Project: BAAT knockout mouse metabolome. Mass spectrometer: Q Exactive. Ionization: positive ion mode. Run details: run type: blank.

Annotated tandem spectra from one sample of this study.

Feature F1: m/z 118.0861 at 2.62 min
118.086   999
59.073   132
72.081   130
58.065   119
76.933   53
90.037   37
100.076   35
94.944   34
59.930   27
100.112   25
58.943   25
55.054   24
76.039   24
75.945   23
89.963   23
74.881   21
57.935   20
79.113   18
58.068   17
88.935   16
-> The ion is C5H12NO2+.
Peaks: 55.054 C4H7+ loss of CH5NO2; 58.065 C3H8N+ loss of C2H4O2; 72.081 C4H10N+ loss of CH2O2; 76.039 C2H6NO2+ loss of C3H6; 100.076 C5H10NO+ loss of H2O; 118.086 C5H12NO2+ (precursor)

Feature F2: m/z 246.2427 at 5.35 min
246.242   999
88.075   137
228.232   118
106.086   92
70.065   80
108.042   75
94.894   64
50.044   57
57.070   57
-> The ion is C14H32NO2+.
Peaks: 57.070 C4H9+; 228.232 C14H30NO+ loss of H2O; 246.242 C14H32NO2+ (precursor)

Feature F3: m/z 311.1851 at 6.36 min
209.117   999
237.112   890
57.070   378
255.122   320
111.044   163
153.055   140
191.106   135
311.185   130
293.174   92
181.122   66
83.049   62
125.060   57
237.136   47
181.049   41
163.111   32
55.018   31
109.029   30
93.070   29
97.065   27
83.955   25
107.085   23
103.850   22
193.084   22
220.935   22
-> The ion is C17H27O5+.
Peaks: 57.070 C4H9+; 83.049 C5H7O+; 111.044 C6H7O2+; 125.060 C7H9O2+; 153.055 C8H9O3+; 181.049 C9H9O4+; 181.122 C11H17O2+; 191.106 C12H15O2+; 209.117 C12H17O3+; 237.112 C13H17O4+ loss of C4H10O; 255.122 C13H19O5+ loss of C4H8; 293.174 C17H25O4+ loss of H2O; 311.185 C17H27O5+ (precursor)

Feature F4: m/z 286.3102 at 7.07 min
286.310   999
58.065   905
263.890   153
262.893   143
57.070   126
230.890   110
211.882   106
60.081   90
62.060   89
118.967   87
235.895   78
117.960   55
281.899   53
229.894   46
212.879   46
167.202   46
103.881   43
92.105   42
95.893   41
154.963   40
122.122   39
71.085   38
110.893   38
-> The ion is C18H40NO+.
Peaks: 57.070 C4H9+; 58.065 C3H8N+; 60.081 C3H10N+; 62.060 C2H8NO+; 71.085 C5H11+; 286.310 C18H40NO+ (precursor)
